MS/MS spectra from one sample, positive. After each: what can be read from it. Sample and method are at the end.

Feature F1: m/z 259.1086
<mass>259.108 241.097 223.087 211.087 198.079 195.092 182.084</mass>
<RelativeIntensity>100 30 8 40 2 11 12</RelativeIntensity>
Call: C14H15N2O3+; most likely C14H14N2O3 as [M+H]+. No structure assigned. Class: Harmala alkaloids. Confidence 1.00. Eluted at 1.8 min.
Possible structures for C14H14N2O3 [M+H]+ (probability): Pyridindolol, OCc1cc2c([nH]c3ccccc32)c(C(O)CO)n1 (0.30); OCC(O)C(O)c1nccc2c1[nH]c1ccccc12 (in silico) (0.08); something else (0.62)
Peak assignments: 259.108 C14H15N2O3+ precursor; 241.097 C14H13N2O2+ (loss of H2O); 223.087 C14H11N2O+ (loss of 2 H2O); 211.087 C13H11N2O+ (loss of CH4O2); 195.092 C13H11N2+ (loss of CH2O2 + H2O); 182.084 C12H10N2+•

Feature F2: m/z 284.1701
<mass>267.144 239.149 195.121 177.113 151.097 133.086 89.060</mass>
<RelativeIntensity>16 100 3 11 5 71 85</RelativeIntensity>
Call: Ion formula C11H26NO7+; adduct and structure open. Confidence 1.00. Eluted at 1.8 min.
Peak assignments: 267.144 C11H23O7+ (loss of NH3); 239.149 C10H23O6+ (loss of CH3NO); 177.113 C8H17O4+; 151.097 C6H15O4+; 133.086 C6H13O3+; 89.060 C4H9O2+

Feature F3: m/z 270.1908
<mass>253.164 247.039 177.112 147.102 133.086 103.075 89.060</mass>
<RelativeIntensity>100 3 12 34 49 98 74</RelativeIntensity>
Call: C11H24O6, seen as [M+NH4]+; assigned to 2,5,8,11,14-Pentaoxahexadecan-16-ol, COCCOCCOCCOCCOCCO. Class: Organooxygen compounds. Confidence 0.95. Eluted at 1.8 min.
Possible structures for C11H24O6 [M+NH4]+ (probability): 2,5,8,11,14-Pentaoxahexadecan-16-ol, COCCOCCOCCOCCOCCO (0.95); something else (0.05)
Peak assignments: 253.164 C11H25O6+ (loss of NH3); 177.112 C8H17O4+ (loss of C3H11NO2); 147.102 C7H15O3+ from *CCOCCOCCOC; 133.086 C6H13O3+; 103.075 C5H11O2+ from *CCOCCOC; 89.060 C4H9O2+

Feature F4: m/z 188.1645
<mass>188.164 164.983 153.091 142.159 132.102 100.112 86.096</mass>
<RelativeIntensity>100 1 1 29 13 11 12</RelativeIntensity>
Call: C10H22NO2+; most likely C10H21NO2 as [M+H]+. No structure assigned. Confidence 0.99. Eluted at 1.8 min.
Possible structures for C10H21NO2 [M+H]+ (probability): 2-(dibutylamino)acetic acid, CCCCN(CCCC)CC(=O)O (0.36); something else (0.64)
Peak assignments: 188.164 C10H22NO2+ precursor; 142.159 C9H20N+ (loss of CH2O2); 132.102 C6H14NO2+ (loss of C4H8); 100.112 C6H14N+ (loss of C4H8O2); 86.096 C5H12N+

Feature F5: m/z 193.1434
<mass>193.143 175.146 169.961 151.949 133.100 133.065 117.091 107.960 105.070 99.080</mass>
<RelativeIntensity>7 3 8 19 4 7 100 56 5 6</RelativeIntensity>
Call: C9H21O4+; most likely C9H20O4 as [M+H]+. No structure assigned. Confidence 0.95. Eluted at 1.8 min.
Peak assignments: 193.143 C9H21O4+ precursor; 117.091 C6H13O2+ (loss of C3H8O2); 105.070 C8H9+ (loss of CH12O4); 99.080 C6H11O+ (loss of C3H10O3)

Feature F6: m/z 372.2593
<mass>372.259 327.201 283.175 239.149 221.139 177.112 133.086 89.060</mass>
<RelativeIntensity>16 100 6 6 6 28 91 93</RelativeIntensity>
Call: C16H38NO8+; most likely C16H34O8 as [M+NH4]+. No structure assigned. Class: Organooxygen compounds. Confidence 0.96. Eluted at 1.8 min.
Possible structures for C16H34O8 [M+NH4]+ (probability): CCOCCOCCOCCOCCOCCOCCOCCO (0.20); something else (0.80)
Peak assignments: 372.259 C16H38NO8+ precursor; 327.201 C14H31O8+ (loss of C2H7N); 283.175 C12H27O7+ (loss of C4H11NO); 239.149 C10H23O6+; 177.112 C8H17O4+; 133.086 C6H13O3+; 89.060 C4H9O2+

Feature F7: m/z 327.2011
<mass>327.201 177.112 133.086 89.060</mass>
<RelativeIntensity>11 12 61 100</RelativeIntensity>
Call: Ion formula C14H31O8+; adduct and structure open. Confidence 1.00. Eluted at 1.8 min.
Peak assignments: 327.201 C14H31O8+ precursor; 177.112 C8H17O4+; 133.086 C6H13O3+; 89.060 C4H9O2+

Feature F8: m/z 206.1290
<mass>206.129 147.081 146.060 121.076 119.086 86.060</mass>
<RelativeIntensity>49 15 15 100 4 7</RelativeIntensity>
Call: C11H16N3O+; most likely C11H15N3O as [M+H]+. No structure assigned. Confidence 0.77. Eluted at 1.9 min.
Peak assignments: 206.129 C11H16N3O+ precursor; 147.081 C10H11O+ (loss of CH5N3); 146.060 C9H8NO+ (loss of C2H8N2); 121.076 C7H9N2+ (loss of C4H7NO); 119.086 C9H11+ (loss of C2H5N3O); 86.060 C4H8NO+

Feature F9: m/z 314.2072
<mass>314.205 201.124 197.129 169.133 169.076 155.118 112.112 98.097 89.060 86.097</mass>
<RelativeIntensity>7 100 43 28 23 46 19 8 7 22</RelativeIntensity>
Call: Ion formula C15H28N3O4+; adduct and structure open. Confidence 0.99. Eluted at 1.9 min.
Peak assignments: 314.205 C15H28N3O4+ precursor; 201.124 C9H17N2O3+; 197.129 C10H17N2O2+; 169.133 C9H17N2O+; 169.076 C11H9N2+; 155.118 C8H15N2O+; 112.112 C7H14N+; 98.097 C6H12N+; 86.097 C5H12N+

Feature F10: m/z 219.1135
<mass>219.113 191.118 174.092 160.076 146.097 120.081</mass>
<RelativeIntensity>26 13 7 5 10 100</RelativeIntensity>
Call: C12H15N2O2+; most likely C12H14N2O2 as [M+H]+. No structure assigned. Confidence 0.89. Eluted at 2.0 min.
Possible structures for C12H14N2O2 [M+H]+ (probability): Cyclo(L-Phe-Ala), CC1NC(=O)C(Cc2ccccc2)NC1=O (0.31); something else (0.69)
Peak assignments: 219.113 C12H15N2O2+ precursor; 191.118 C11H15N2O+ (loss of CO); 174.092 C11H12NO+ (loss of CH3NO); 160.076 C10H10NO+ (loss of C2H5NO); 146.097 C10H12N+ (loss of C2H3NO2); 120.081 C8H10N+ (loss of C4H5NO2)

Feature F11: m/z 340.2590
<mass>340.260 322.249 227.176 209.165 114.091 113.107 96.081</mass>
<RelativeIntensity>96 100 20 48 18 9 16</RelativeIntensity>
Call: Ion formula C18H34N3O3+; adduct and structure open. Confidence 0.99. Eluted at 2.0 min.
Peak assignments: 340.260 C18H34N3O3+ precursor; 322.249 C18H32N3O2+ (loss of H2O); 227.176 C12H23N2O2+; 209.165 C12H21N2O+; 114.091 C6H12NO+; 113.107 C6H13N2+; 96.081 C6H10N+

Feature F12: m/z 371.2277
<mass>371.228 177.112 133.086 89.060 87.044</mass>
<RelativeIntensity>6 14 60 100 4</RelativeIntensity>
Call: Ion formula C16H35O9+; adduct and structure open. Confidence 0.99. Eluted at 2.0 min.
Peak assignments: 371.228 C16H35O9+ precursor; 177.112 C8H17O4+; 133.086 C6H13O3+; 89.060 C4H9O2+

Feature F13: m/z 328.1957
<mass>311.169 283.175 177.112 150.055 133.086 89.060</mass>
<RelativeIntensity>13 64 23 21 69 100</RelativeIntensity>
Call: Ion formula C13H30NO8+; adduct and structure open. Confidence 0.99. Eluted at 2.0 min.
Peak assignments: 311.169 C13H27O8+ (loss of NH3); 283.175 C12H27O7+ (loss of CH3NO); 177.112 C8H17O4+; 150.055 C8H8NO2+; 133.086 C6H13O3+; 89.060 C4H9O2+

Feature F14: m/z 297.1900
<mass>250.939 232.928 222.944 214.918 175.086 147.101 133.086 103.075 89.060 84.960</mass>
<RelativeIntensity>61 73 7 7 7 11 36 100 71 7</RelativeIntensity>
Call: C13H29O7+; most likely C13H28O7 as [M+H]+. No structure assigned. Confidence 0.91. Eluted at 2.0 min.
Possible structures for C13H28O7 [M+H]+ (probability): hexaethylene glycol monomethyl ether, COCCOCCOCCOCCOCCOCCO (0.49); OCCCOCCOCCOCCOCCOCCO (0.15); CC(O)COCCOCCOCCOCCOCCO (0.04); something else (0.32)
Peak assignments: 147.101 C7H15O3+; 133.086 C6H13O3+; 103.075 C5H11O2+; 89.060 C4H9O2+

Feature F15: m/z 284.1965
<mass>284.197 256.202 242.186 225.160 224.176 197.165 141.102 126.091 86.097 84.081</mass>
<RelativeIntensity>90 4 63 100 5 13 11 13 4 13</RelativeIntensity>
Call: C14H26N3O3+; most likely C14H25N3O3 as [M+H]+. No structure assigned. Confidence 0.73. Eluted at 2.0 min.
Possible structures for C14H25N3O3 [M+H]+ (probability): CC(=O)NCCCCC1NC(=O)C(CC(C)C)NC1=O (in silico) (0.13); something else (0.87)
Peak assignments: 284.197 C14H26N3O3+ precursor; 256.202 C13H26N3O2+ (loss of CO); 242.186 C12H24N3O2+ (loss of C2H2O); 225.160 C12H21N2O2+ (loss of C2H5NO); 224.176 C12H22N3O+ (loss of C2H4O2); 197.165 C11H21N2O+ (loss of C3H5NO2); 141.102 C7H13N2O+; 126.091 C7H12NO+; 86.097 C5H12N+; 84.081 C5H10N+

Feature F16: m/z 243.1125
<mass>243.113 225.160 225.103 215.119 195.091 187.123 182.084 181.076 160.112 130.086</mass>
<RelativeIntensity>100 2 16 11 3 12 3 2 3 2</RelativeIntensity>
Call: Ion formula C14H15N2O2+; adduct and structure open. Confidence 0.97. Eluted at 2.0 min.
Possible structures for C14H14N2O2 [M+H]+ (probability): CC1CN(C=O)c2c(C=O)c3ccccc3n2C1 (0.19); Cordysinin E, OCC(O)Cc1nccc2c1[nH]c1ccccc12 (0.04); something else (0.77)
Peak assignments: 243.113 C14H15N2O2+ precursor; 225.103 C14H13N2O+ (loss of H2O); 215.119 C13H15N2O+ (loss of CO); 195.091 C13H11N2+ (loss of CH4O2); 187.123 C12H15N2+ (loss of C2O2); 182.084 C12H10N2+•; 181.076 C12H9N2+ (loss of C2H6O2); 160.112 C11H14N+ (loss of C3HNO2)

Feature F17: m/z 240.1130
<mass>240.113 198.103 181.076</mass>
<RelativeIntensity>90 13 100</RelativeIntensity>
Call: C14H14N3O+; most likely C14H13N3O as [M+H]+. No structure assigned. Confidence 0.97. Eluted at 2.1 min.
Possible structures for C14H13N3O [M+H]+ (probability): CC(=O)NCc1nccc2c1[nH]c1ccccc12 (in silico) (0.10); N-(4-quinoxalin-6-ylbut-3-ynyl)acetamide, CC(=O)NCCC#Cc1ccc2nccnc2c1 (0.05); N-(4-quinoxalin-2-ylbut-3-ynyl)acetamide, CC(=O)NCCC#Cc1cnc2ccccc2n1 (0.04); something else (0.81)
Peak assignments: 240.113 C14H14N3O+ precursor; 198.103 C12H12N3+ (loss of C2H2O); 181.076 C12H9N2+ (loss of C2H5NO)

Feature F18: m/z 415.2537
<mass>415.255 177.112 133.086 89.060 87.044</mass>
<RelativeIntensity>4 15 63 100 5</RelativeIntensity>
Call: C18H38O10, [M+H]+: Nonaethylene glycol or an isomer (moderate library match). OCCOCCOCCOCCOCCOCCOCCOCCOCCO. Eluted at 2.1 min.
Peak assignments: 415.255 C18H39O10+ precursor; 177.112 C8H17O4+; 133.086 C6H13O3+; 89.060 C4H9O2+; 87.044 C4H7O2+

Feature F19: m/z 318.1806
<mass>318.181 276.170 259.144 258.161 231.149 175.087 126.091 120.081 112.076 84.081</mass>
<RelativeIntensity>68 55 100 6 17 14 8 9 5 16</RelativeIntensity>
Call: C17H24N3O3+; most likely C17H23N3O3 as [M+H]+. No structure assigned. Class: Carboxylic acids and derivatives. Confidence 0.96. Eluted at 2.1 min.
Possible structures for C17H23N3O3 [M+H]+ (probability): CC(=O)NCCCCC1NC(=O)C(Cc2ccccc2)NC1=O (in silico) (0.17); something else (0.83)
Peak assignments: 318.181 C17H24N3O3+ precursor; 276.170 C15H22N3O2+ (loss of C2H2O); 259.144 C15H19N2O2+ (loss of C2H5NO); 258.161 C15H20N3O+ (loss of C2H4O2); 231.149 C14H19N2O+ (loss of C3H5NO2); 175.087 C10H11N2O+; 126.091 C7H12NO+; 120.081 C8H10N+; 112.076 C6H10NO+; 84.081 C5H10N+

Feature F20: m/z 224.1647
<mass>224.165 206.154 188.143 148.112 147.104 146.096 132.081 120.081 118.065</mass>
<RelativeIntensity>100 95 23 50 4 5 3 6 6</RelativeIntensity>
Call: C13H22NO2+; most likely C13H21NO2 as [M+H]+. No structure assigned. Confidence 1.00. Eluted at 2.2 min.
Possible structures for C13H21NO2 [M+H]+ (probability): 1-[N-(2-hydroxypropyl)-4-methylanilino]propan-2-ol, Cc1ccc(N(CC(C)O)CC(C)O)cc1 (0.34); 1-[N-(2-hydroxypropyl)-3-methylanilino]propan-2-ol, Cc1cccc(N(CC(C)O)CC(C)O)c1 (0.15); 1-[N-(2-hydroxypropyl)-2-methylanilino]propan-2-ol, Cc1ccccc1N(CC(C)O)CC(C)O (0.06); something else (0.45)
Peak assignments: 224.165 C13H22NO2+ precursor; 206.154 C13H20NO+ (loss of H2O); 188.143 C13H18N+ (loss of 2 H2O); 148.112 C10H14N+ (loss of C3H8O2); 146.096 C10H12N+ (loss of C3H10O2); 120.081 C8H10N+; 118.065 C8H8N+

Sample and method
Sample origin: Amycolatopsis
MS platform: Q-Exactive
Preparation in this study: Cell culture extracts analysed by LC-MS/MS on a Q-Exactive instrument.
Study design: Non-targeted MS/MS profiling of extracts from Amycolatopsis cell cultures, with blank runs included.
Method: Q-Exactive LC-MS/MS
Material: cell culture extract
Dataset: Amycolatopsis Extracts
Tags: Amycolatopsis, LC-MS/MS, extracts
